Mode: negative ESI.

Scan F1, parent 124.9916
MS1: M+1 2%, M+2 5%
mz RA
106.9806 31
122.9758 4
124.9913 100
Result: Likely formula C2H6O4S ([M-H]-, ion C2H5O4S-). Elutes at 0.4 min.
Chance of each structure for C2H6O4S [M-H]-: Isethionic acid, O=S(=O)(O)CCO, p=0.50; 1-hydroxyethane-1-sulfonic acid, CC(O)S(=O)(=O)O, p=0.05; none of these, p=0.45
Peak formulas, by exact mass: 124.9913 C2H5O4S- precursor; 106.9806 C2H3O3S-

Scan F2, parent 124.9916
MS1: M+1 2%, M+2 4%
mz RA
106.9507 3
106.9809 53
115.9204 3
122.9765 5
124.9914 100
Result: Likely formula C2H6O4S ([M-H]-, ion C2H5O4S-). Elutes at 0.5 min.
Chance of each structure for C2H6O4S [M-H]-: Isethionic acid, O=S(=O)(O)CCO, p=0.50; 1-hydroxyethane-1-sulfonic acid, CC(O)S(=O)(=O)O, p=0.05; none of these, p=0.45
Peak formulas, by exact mass: 124.9914 C2H5O4S- precursor; 106.9809 C2H3O3S-

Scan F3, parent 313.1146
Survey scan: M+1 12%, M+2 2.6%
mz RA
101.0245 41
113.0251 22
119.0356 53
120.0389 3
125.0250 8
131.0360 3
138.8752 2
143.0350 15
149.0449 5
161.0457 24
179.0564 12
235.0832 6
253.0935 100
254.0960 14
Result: Likely formula C9H18O8 ([M+CH3COO]-, ion C11H21O10-). Elutes at 0.5 min.
Chance of each structure for C9H18O8 [M+CH3COO]-: 3-(2,3-dihydroxypropoxy)-6-(hydroxymethyl)oxane-2,4,5-triol, OCC(O)COC1C(O)OC(CO)C(O)C1O, p=0.19; OCC(O)COC1OC(CO)C(O)C(O)C1O, p=0.12; 2-(alpha-galactosyl)glycerol, OCC(CO)OC1OC(CO)C(O)C(O)C1O, p=0.09; 6-(2,3-dihydroxypropoxymethyl)oxane-2,3,4,5-tetrol, OCC(O)COCC1OC(O)C(O)C(O)C1O, p=0.03; none of these, p=0.57
Peak formulas, by exact mass: 253.0935 C9H17O8-; 235.0832 C9H15O7-; 179.0564 C6H11O6-; 161.0457 C6H9O5-; 149.0449 C5H9O5-; 143.0350 C6H7O4-; 125.0250 C6H5O3-; 119.0356 C4H7O4-; 113.0251 C5H5O3-; 101.0245 C4H5O3-

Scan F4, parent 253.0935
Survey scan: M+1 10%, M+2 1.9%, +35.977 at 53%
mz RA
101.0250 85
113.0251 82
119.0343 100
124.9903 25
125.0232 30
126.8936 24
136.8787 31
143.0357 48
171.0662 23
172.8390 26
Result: Composition C9H17O8-; not identified further. Elutes at 0.5 min.
Chance of each structure: 2-(alpha-galactosyl)glycerol, OCC(CO)OC1OC(CO)C(O)C(O)C1O as [M-H]-, p=0.19; 3-(2,3-dihydroxypropoxy)-6-(hydroxymethyl)oxane-2,4,5-triol, OCC(O)COC1C(O)OC(CO)C(O)C1O as [M-H]-, p=0.13; OCC(O)COC1OC(CO)C(O)C(O)C1O as [M-H]-, p=0.12; 3-ethoxy-6-(hydroxymethyl)oxane-2,4,5-triol, CCOC1C(O)OC(CO)C(O)C1O as [M+HCOO]-, p=0.08; 2-(2,3-dihydroxypropoxy)-3,4,5,6-tetrahydroxyhexanal, O=CC(OCC(O)CO)C(O)C(O)C(O)CO as [M-H]-, p=0.06; none of these, p=0.42
Peak formulas, by exact mass: 171.0662 C8H11O4-; 143.0357 C6H7O4-; 119.0343 C4H7O4-; 113.0251 C5H5O3-; 101.0250 C4H5O3-

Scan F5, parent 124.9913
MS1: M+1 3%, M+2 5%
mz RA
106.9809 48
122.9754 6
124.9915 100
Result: Likely formula C2H6O4S ([M-H]-, ion C2H5O4S-). Elutes at 0.5 min.
Chance of each structure for C2H6O4S [M-H]-: Isethionic acid, O=S(=O)(O)CCO, p=0.50; 1-hydroxyethane-1-sulfonic acid, CC(O)S(=O)(=O)O, p=0.05; none of these, p=0.45
Peak formulas, by exact mass: 124.9915 C2H5O4S- precursor; 106.9809 C2H3O3S-

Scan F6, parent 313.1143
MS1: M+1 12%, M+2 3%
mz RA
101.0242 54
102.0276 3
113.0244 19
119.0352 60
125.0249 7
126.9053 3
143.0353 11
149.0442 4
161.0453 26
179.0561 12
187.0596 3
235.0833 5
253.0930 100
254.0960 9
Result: Likely formula C9H18O8 ([M+CH3COO]-, ion C11H21O10-). Elutes at 0.6 min.
Chance of each structure for C9H18O8 [M+CH3COO]-: 3-(2,3-dihydroxypropoxy)-6-(hydroxymethyl)oxane-2,4,5-triol, OCC(O)COC1C(O)OC(CO)C(O)C1O, p=0.19; OCC(O)COC1OC(CO)C(O)C(O)C1O, p=0.12; 2-(alpha-galactosyl)glycerol, OCC(CO)OC1OC(CO)C(O)C(O)C1O, p=0.09; 6-(2,3-dihydroxypropoxymethyl)oxane-2,3,4,5-tetrol, OCC(O)COCC1OC(O)C(O)C(O)C1O, p=0.03; none of these, p=0.57
Peak formulas, by exact mass: 253.0930 C9H17O8-; 235.0833 C9H15O7-; 179.0561 C6H11O6-; 161.0453 C6H9O5-; 143.0353 C6H7O4-; 125.0249 C6H5O3-; 119.0352 C4H7O4-; 113.0244 C5H5O3-; 101.0242 C4H5O3-

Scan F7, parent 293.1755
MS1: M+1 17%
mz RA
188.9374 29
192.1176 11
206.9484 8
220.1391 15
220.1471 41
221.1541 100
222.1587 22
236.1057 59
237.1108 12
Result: Likely formula C17H26O4 ([M-H]-, ion C17H25O4-). Elutes at 5.4 min.
Chance of each structure for C17H26O4 [M-H]-: CC(C)(C)C1=CC(O)(CCC(=O)O)C=C(C(C)(C)C)C1=O, p=0.43; 2-(3,5-ditert-butyl-4-hydroxyphenoxy)propanoic acid, CC(Oc1cc(C(C)(C)C)c(O)c(C(C)(C)C)c1)C(=O)O, p=0.10; none of these, p=0.47
Peak formulas, by exact mass: 236.1057 C13H16O4-•; 221.1541 C14H21O2-; 220.1471 C14H20O2-•

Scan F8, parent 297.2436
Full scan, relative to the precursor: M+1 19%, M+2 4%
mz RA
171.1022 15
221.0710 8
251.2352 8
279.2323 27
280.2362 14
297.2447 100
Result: Composition C18H33O3-; not identified further. Likely class: Fatty Acyls. Elutes at 7.6 min.
Peak formulas, by exact mass: 297.2447 C18H33O3- precursor; 279.2323 C18H31O2-; 171.1022 C9H15O3-

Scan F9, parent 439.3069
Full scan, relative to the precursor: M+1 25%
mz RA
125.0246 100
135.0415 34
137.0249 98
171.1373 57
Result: Composition C25H43O6-; not identified further. Likely class: Fatty Acyls. Elutes at 8.5 min.
Chance of each structure for C25H44O6 [M-H]-: C=C(CC(CCC(=O)OCC(CC)CCCC)C(=O)OCC(CC)CCCC)C(=O)O, p=0.28; none of these, p=0.72
Peak formulas, by exact mass: 137.0249 C7H5O3-; 125.0246 C6H5O3-

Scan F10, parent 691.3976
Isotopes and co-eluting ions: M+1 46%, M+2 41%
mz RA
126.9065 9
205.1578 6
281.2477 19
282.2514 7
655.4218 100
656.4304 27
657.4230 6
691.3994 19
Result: Likely formula C39H60O8 ([M+Cl]-, ion C39H60ClO8-). Likely class: Benzene and substituted derivatives. Another ion of the same compound would help confirm this. Elutes at 9.2 min.
Peak formulas, by exact mass: 691.3994 C39H60ClO8- precursor; 656.4304 C39H60O8-•; 655.4218 C39H59O8-; 281.2477 C18H33O2-

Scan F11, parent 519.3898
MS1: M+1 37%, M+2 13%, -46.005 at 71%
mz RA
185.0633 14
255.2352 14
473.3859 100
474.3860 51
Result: Composition C28H55O8-; not identified further. Elutes at 9.3 min.
Peak formulas, by exact mass: 473.3859 C27H53O6-

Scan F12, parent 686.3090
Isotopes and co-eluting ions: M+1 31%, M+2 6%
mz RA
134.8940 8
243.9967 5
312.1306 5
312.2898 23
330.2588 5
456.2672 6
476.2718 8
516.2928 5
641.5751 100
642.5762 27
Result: Not annotated. Elutes at 9.8 min.

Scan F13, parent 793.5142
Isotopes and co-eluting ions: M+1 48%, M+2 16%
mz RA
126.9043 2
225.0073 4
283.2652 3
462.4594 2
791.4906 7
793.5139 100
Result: Lipid: SQDG 32:0 (C41H78O12S, [M-H]-). Sum composition; the individual chains are not resolved. Elutes at 10.0 min.
Peak formulas, by exact mass: 793.5139 C41H77O12S- precursor; 283.2652 C18H35O2-; 225.0073 C6H9O7S-

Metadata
Organism or sample type: Asparagopsis taxiformis
Acquired on: Bruker timsTOF
This injection: time: Spring; material: gametophyte thalli; sampling year: 2022; temp: 18; site: Shikmona
Project: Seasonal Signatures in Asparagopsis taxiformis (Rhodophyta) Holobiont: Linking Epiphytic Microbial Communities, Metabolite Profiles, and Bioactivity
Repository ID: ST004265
